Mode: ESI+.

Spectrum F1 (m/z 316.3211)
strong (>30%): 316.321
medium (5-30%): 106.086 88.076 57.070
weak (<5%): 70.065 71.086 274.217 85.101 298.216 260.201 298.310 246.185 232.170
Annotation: Assigned ions: 106.086 C4H12NO2+, 88.076 C4H10NO+. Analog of Lauryldiethanolamine (CCCCCCCCCCCCN(CCO)CCO); mass difference +42.0470, +C3H6. So [M+H]+ of C19H41NO2. The formula is firmer than the structure. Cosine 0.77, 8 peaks. It comes off at 4.1 min.

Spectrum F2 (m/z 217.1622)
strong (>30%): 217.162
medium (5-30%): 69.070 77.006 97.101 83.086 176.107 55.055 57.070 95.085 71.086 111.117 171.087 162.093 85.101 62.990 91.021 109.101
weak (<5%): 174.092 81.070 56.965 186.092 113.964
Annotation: Fragments: 97.101 C7H13+, 83.086 C6H11+, 77.006 C2H5OS+, 69.070 C5H9+. Likely formula C12H24OS ([M+H]+, ion C12H25OS+). It comes off at 4.0 min.
Chance of each structure for C12H24OS [M+H]+: CCCCCCCCCCCC=S=O (in silico): 10% | something else: 90%

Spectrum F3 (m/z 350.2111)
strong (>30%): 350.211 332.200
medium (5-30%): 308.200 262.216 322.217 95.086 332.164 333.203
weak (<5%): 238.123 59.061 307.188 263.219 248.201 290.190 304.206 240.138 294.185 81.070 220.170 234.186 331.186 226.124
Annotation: Fragment formulas: 332.200 C23H26NO+, 322.217 C22H28NO+, 308.200 C21H26NO+. Tentative composition C23H28NO2+. It comes off at 4.1 min.

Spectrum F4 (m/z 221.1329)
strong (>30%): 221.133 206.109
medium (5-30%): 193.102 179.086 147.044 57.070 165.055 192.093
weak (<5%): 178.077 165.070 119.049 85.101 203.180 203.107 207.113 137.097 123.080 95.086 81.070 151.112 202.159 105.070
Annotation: Assigned ions: 193.102 C15H13+, 179.086 C14H11+. Ion formula C17H17+; adduct and structure open. It comes off at 4.2 min.

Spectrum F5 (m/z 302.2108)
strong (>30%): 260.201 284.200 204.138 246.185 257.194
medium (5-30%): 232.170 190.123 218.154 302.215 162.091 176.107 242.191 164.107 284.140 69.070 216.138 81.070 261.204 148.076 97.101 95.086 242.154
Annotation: Fragment formulas: 284.200 C19H26NO+, 260.201 C17H26NO+, 204.138 C13H18NO+. Tentative composition C19H28NO2+. It comes off at 4.0 min.

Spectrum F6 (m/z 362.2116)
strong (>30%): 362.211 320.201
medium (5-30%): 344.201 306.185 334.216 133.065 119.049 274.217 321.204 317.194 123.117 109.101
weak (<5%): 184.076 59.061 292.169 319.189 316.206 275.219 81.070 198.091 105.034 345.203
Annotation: Main product ions: 344.201 C24H26NO+, 320.201 C22H26NO+, 306.185 C21H24NO+. Ion formula C24H28NO2+; adduct and structure open. It comes off at 4.3 min.

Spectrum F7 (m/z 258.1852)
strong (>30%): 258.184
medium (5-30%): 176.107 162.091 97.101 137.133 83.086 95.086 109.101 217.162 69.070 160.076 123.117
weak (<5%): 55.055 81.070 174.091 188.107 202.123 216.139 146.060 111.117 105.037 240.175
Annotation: Fragment formulas: 176.107 C11H14NO+, 162.091 C10H12NO+. Ion formula C17H24NO+; adduct and structure open. It comes off at 3.9 min.

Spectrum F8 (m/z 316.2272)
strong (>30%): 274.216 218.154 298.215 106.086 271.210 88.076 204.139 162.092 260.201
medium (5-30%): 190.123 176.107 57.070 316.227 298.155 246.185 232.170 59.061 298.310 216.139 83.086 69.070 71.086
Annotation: Main product ions: 298.215 C20H28NO+, 274.216 C18H28NO+, 260.201 C17H26NO+, 218.154 C14H20NO+, 204.139 C13H18NO+, 162.092 C10H12NO+. Ion formula C20H30NO2+; adduct and structure open. It comes off at 4.3 min.

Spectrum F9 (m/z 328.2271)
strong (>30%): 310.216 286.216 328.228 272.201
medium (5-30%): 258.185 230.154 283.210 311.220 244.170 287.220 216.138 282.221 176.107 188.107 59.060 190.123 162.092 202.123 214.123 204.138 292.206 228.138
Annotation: Fragments: 310.216 C21H28NO+, 286.216 C19H28NO+, 272.201 C18H26NO+, 258.185 C17H24NO+, 244.170 C16H22NO+, 230.154 C15H20NO+. Ion formula C21H30NO2+; adduct and structure open. It comes off at 4.2 min.

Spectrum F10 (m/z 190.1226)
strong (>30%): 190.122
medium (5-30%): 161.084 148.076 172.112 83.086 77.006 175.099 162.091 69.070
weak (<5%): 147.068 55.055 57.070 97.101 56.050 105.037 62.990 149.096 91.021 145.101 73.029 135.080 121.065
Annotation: Main product ions: 172.112 C12H14N+, 148.076 C9H10NO+. Ion formula C12H16NO+; adduct and structure open. Possibly an in-source product of F5. It comes off at 4.0 min.

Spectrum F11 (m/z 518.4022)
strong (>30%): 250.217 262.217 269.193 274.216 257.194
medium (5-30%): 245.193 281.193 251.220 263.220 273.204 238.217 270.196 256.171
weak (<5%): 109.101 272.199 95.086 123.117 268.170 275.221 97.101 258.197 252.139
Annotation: No annotation. It comes off at 4.2 min.

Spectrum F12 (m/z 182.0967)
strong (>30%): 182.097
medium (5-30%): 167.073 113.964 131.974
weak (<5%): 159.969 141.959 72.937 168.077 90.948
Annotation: Not annotated. It comes off at 4.0 min.

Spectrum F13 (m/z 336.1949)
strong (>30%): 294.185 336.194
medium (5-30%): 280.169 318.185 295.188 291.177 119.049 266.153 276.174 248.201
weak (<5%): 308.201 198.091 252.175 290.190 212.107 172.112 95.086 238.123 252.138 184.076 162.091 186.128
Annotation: Fragment formulas: 318.185 C22H24NO+, 294.185 C20H24NO+, 280.169 C19H22NO+, 119.049 C8H7O+. Tentative composition C22H26NO2+. It comes off at 4.0 min.

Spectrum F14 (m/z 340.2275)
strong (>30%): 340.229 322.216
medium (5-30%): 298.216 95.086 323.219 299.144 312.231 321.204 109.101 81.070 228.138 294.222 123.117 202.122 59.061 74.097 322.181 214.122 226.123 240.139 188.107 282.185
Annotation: Fragment formulas: 322.216 C22H28NO+, 312.231 C21H30NO+, 298.216 C20H28NO+, 109.101 C8H13+, 95.086 C7H11+, 81.070 C6H9+. Ion formula C22H30NO2+; adduct and structure open. It comes off at 4.1 min.

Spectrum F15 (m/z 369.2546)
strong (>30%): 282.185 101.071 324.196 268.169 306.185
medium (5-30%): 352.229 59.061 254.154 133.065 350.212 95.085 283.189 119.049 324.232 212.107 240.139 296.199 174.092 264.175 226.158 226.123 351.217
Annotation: Assigned ions: 282.185 C19H24NO+, 101.071 C4H9N2O+. Precursor ion composition C23H33N2O2+; no structure assigned. It comes off at 3.9 min.

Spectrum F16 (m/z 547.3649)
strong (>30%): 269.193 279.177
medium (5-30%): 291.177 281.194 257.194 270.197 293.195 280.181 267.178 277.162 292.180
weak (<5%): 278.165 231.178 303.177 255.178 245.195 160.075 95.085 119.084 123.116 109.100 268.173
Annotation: Unknown. It comes off at 4.0 min.

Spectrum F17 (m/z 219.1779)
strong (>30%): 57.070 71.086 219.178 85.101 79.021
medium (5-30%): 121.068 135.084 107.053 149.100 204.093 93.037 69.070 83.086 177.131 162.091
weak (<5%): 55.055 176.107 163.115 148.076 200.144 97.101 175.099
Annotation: Fragments: 135.084 C6H15OS+, 121.068 C5H13OS+, 85.101 C6H13+, 79.021 C2H7OS+, 71.086 C5H11+, 57.070 C4H9+. Likely formula C12H26OS ([M+H]+, ion C12H27OS+). It comes off at 4.0 min.

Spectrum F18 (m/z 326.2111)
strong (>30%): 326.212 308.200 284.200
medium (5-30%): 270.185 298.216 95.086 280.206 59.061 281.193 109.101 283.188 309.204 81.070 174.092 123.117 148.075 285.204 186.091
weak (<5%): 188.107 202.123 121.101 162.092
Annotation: Ion formula C21H28NO2+; adduct and structure open. It comes off at 4.0 min.

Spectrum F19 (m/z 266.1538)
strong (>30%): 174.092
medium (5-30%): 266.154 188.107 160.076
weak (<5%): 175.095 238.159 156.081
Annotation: Peaks explained: 188.107 C12H14NO+, 174.092 C11H12NO+, 160.076 C10H10NO+. Likely formula C18H19NO ([M+H]+, ion C18H20NO+). It comes off at 4.2 min.

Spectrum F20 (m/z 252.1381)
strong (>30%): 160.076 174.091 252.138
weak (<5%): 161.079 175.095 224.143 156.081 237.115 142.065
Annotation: Fragment formulas: 224.143 C16H18N+, 174.091 C11H12NO+, 160.076 C10H10NO+. Likely formula C17H17NO ([M+H]+, ion C17H18NO+). It comes off at 4.0 min.

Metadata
Source given for the study: environmental samples
MS platform: Q Exactive
Preparation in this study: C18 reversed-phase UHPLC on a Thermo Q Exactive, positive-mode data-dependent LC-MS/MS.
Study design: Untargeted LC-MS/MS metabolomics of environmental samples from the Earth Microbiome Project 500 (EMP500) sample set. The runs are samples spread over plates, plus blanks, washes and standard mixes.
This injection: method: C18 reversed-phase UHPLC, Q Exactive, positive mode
Study: EMP 500 Metabolomics
Keywords: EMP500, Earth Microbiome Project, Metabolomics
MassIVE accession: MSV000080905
